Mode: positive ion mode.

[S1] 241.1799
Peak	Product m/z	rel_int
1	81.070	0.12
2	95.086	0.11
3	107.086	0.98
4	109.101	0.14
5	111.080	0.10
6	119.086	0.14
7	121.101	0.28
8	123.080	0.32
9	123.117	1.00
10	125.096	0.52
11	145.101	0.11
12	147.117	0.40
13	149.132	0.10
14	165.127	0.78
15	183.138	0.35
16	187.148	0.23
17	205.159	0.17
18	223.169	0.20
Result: Likely formula C14H24O3 ([M+H]+, ion C14H25O3+). Estimated probability 0.82. Observed at 8.5 min.
Peak formulas, by exact mass: m/z 81.070 C6H9+; m/z 95.086 C7H11+; m/z 107.086 C8H11+; m/z 109.101 C8H13+; m/z 111.080 C7H11O+; m/z 119.086 C9H11+; m/z 121.101 C9H13+; m/z 123.080 C8H11O+; m/z 123.117 C9H15+; m/z 125.096 C8H13O+; m/z 145.101 C11H13+; m/z 147.117 C11H15+; m/z 149.132 C11H17+; m/z 165.127 C11H17O+; m/z 183.138 C11H19O2+; m/z 187.148 C14H19+; m/z 205.159 C14H21O+; m/z 223.169 C14H23O2+

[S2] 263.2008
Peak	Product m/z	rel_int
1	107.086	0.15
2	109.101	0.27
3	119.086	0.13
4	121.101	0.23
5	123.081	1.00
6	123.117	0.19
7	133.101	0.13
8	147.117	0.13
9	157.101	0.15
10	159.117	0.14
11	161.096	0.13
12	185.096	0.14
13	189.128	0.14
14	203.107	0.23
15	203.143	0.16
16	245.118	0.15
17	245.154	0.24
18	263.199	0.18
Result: The ion is C17H27O2+. Estimated probability 0.99. Observed at 8.8 min.
Peak formulas, by exact mass: m/z 107.086 C8H11+; m/z 109.101 C8H13+; m/z 119.086 C9H11+; m/z 121.101 C9H13+; m/z 123.081 C8H11O+; m/z 123.117 C9H15+; m/z 133.101 C10H13+; m/z 147.117 C11H15+; m/z 159.117 C12H15+; m/z 161.096 C11H13O+; m/z 189.128 C13H17O+; m/z 203.143 C14H19O+; m/z 263.199 precursor

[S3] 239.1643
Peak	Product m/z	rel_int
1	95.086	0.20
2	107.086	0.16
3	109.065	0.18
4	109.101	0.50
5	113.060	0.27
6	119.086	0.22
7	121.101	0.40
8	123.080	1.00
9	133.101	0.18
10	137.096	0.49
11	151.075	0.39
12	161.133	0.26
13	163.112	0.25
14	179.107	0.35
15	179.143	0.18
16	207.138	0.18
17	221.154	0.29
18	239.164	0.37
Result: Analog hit: Walleminone | C=C1CC(O)C(O)C(C)C(=O)CC2C1CC2(C)C | [M+H]+ | delta -14.0157 | -CH2. Ion C14H23O3+, neutral C14H22O3. Treat the relationship as a lead only. Observed at 9.0 min.
Peak formulas, by exact mass: m/z 95.086 C7H11+; m/z 107.086 C8H11+; m/z 109.065 C7H9O+; m/z 109.101 C8H13+; m/z 119.086 C9H11+; m/z 121.101 C9H13+; m/z 123.080 C8H11O+; m/z 133.101 C10H13+; m/z 137.096 C9H13O+; m/z 151.075 C9H11O2+; m/z 161.133 C12H17+; m/z 163.112 C11H15O+; m/z 179.107 C11H15O2+; m/z 179.143 C12H19O+; m/z 221.154 C14H21O2+; m/z 239.164 precursor

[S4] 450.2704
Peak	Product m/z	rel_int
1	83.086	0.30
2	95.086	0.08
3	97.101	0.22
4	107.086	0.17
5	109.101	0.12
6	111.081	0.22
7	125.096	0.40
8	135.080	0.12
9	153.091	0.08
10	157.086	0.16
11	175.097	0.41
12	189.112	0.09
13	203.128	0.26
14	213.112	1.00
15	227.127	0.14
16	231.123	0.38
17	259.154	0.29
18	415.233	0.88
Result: Likely formula C21H36O9 ([M+NH4]+, ion C21H40NO9+). Estimated probability 1.00. Observed at 8.9 min.
Peak formulas, by exact mass: m/z 83.086 C6H11+; m/z 95.086 C7H11+; m/z 97.101 C7H13+; m/z 107.086 C8H11+; m/z 109.101 C8H13+; m/z 111.081 C7H11O+; m/z 125.096 C8H13O+; m/z 135.080 C9H11O+; m/z 153.091 C9H13O2+; m/z 157.086 C8H13O3+; m/z 175.097 C8H15O4+; m/z 189.112 C9H17O4+; m/z 203.128 C10H19O4+; m/z 213.112 C11H17O4+; m/z 227.127 C12H19O4+; m/z 231.123 C11H19O5+; m/z 259.154 C13H23O5+; m/z 415.233 C21H35O8+

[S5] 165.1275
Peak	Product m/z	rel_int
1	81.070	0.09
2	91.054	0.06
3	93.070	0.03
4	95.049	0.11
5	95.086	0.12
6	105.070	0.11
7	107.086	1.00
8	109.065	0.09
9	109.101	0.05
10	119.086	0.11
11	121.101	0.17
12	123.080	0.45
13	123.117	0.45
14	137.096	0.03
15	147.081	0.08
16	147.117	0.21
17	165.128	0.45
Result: The ion is C11H17O+. Estimated probability 1.00. Observed at 8.7 min.
Peak formulas, by exact mass: m/z 81.070 C6H9+; m/z 91.054 C7H7+; m/z 95.049 C6H7O+; m/z 95.086 C7H11+; m/z 105.070 C8H9+; m/z 107.086 C8H11+; m/z 109.065 C7H9O+; m/z 109.101 C8H13+; m/z 119.086 C9H11+; m/z 121.101 C9H13+; m/z 123.080 C8H11O+; m/z 123.117 C9H15+; m/z 147.117 C11H15+; m/z 165.128 precursor

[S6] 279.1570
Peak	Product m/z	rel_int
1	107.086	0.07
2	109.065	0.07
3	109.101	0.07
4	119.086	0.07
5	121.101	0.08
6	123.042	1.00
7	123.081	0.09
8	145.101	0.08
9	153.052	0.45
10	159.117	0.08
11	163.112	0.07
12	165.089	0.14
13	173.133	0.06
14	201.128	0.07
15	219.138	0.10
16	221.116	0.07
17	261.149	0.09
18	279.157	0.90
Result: The ion is C14H24NaO4+. This ion alone may not settle the call. Estimated probability 0.94. Observed at 8.7 min.
Peak formulas, by exact mass: m/z 107.086 C8H11+; m/z 109.065 C7H9O+; m/z 109.101 C8H13+; m/z 119.086 C9H11+; m/z 121.101 C9H13+; m/z 123.042 C5H8NaO2+; m/z 123.081 C8H11O+; m/z 145.101 C11H13+; m/z 153.052 C6H10NaO3+; m/z 159.117 C12H15+; m/z 163.112 C11H15O+; m/z 165.089 C8H14NaO2+; m/z 173.133 C13H17+; m/z 201.128 C14H17O+; m/z 219.138 C14H19O2+; m/z 221.116 C11H18NaO3+; m/z 279.157 precursor

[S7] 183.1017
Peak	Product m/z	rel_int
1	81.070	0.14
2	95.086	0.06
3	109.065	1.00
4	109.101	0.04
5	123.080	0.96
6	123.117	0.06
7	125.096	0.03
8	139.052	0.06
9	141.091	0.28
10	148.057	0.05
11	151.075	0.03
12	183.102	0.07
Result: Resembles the [M+H]+ spectrum of 2-Methyl-5-(prop-1-en-2-yl)cyclohex-3-enone (C=C(C)C1C=CC(C)C(=O)C1, m/z 151.1117); the precursor differs by +O2. So [M+H]+ of C10H14O3. Reads as two more oxygens. The scaffold is a hypothesis. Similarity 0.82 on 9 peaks. Observed at 8.2 min.
Peak formulas, by exact mass: m/z 81.070 C6H9+; m/z 95.086 C7H11+; m/z 109.065 C7H9O+; m/z 109.101 C8H13+; m/z 123.080 C8H11O+; m/z 141.091 C8H13O2+; m/z 183.102 precursor

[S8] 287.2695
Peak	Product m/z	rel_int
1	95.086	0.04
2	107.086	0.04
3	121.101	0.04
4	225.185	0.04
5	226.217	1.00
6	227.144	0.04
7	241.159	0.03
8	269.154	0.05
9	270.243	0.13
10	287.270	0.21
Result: Likely formula C16H34N2O2 ([M+H]+, ion C16H35N2O2+). Estimated probability 0.94. Observed at 8.5 min.
Peak formulas, by exact mass: m/z 107.086 C8H11+; m/z 226.217 C14H28NO+; m/z 270.243 C16H32NO2+; m/z 287.270 precursor
Structure candidates for C16H34N2O2 [M+H]+, most likely first: 0.46 N-[2-(2-hydroxyethylamino)ethyl]dodecanamide, CCCCCCCCCCCC(=O)NCCNCCO; 0.54 none of these

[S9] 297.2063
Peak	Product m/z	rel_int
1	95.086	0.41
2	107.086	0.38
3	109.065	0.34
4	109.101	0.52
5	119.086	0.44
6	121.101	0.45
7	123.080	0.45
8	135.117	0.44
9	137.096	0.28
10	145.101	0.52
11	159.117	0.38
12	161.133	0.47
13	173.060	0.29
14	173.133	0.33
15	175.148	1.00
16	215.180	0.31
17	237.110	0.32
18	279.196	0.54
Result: The ion is C17H29O4+. Estimated probability 0.97. Observed at 8.7 min.
Peak formulas, by exact mass: m/z 95.086 C7H11+; m/z 107.086 C8H11+; m/z 109.065 C7H9O+; m/z 109.101 C8H13+; m/z 119.086 C9H11+; m/z 121.101 C9H13+; m/z 123.080 C8H11O+; m/z 135.117 C10H15+; m/z 137.096 C9H13O+; m/z 145.101 C11H13+; m/z 159.117 C12H15+; m/z 161.133 C12H17+; m/z 175.148 C13H19+; m/z 215.180 C16H23+; m/z 279.196 C17H27O3+

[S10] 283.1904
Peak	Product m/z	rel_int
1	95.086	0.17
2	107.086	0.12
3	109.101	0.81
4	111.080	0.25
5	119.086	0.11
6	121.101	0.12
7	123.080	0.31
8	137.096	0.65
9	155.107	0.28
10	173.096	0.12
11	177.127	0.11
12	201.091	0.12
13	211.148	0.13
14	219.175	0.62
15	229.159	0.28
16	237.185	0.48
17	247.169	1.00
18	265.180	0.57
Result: The ion is C16H27O4+. Estimated probability 0.99. Observed at 8.6 min.
Peak formulas, by exact mass: m/z 95.086 C7H11+; m/z 107.086 C8H11+; m/z 109.101 C8H13+; m/z 111.080 C7H11O+; m/z 119.086 C9H11+; m/z 121.101 C9H13+; m/z 123.080 C8H11O+; m/z 137.096 C9H13O+; m/z 155.107 C9H15O2+; m/z 177.127 C12H17O+; m/z 211.148 C16H19+; m/z 219.175 C15H23O+; m/z 229.159 C16H21O+; m/z 237.185 C15H25O2+; m/z 247.169 C16H23O2+; m/z 265.180 C16H25O3+

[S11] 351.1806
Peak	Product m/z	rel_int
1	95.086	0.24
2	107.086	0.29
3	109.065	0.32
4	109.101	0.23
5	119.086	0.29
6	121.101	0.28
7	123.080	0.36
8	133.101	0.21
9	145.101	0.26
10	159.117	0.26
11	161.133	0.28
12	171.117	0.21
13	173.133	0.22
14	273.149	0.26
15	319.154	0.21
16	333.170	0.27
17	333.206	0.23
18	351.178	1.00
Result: No annotation. Observed at 8.5 min.

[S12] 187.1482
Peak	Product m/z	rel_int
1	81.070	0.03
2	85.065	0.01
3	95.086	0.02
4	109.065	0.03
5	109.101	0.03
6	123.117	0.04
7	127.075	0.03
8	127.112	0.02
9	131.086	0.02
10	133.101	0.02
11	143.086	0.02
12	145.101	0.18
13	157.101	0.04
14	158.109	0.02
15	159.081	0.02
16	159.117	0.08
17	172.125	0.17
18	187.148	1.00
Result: The ion is C14H19+. Estimated probability 1.00. Observed at 8.3 min.
Peak formulas, by exact mass: m/z 81.070 C6H9+; m/z 95.086 C7H11+; m/z 109.101 C8H13+; m/z 123.117 C9H15+; m/z 131.086 C10H11+; m/z 133.101 C10H13+; m/z 143.086 C11H11+; m/z 145.101 C11H13+; m/z 157.101 C12H13+; m/z 159.117 C12H15+; m/z 172.125 C13H16+•; m/z 187.148 precursor

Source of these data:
Source given for the study: environmental samples
Acquired on: Q Exactive
Preparation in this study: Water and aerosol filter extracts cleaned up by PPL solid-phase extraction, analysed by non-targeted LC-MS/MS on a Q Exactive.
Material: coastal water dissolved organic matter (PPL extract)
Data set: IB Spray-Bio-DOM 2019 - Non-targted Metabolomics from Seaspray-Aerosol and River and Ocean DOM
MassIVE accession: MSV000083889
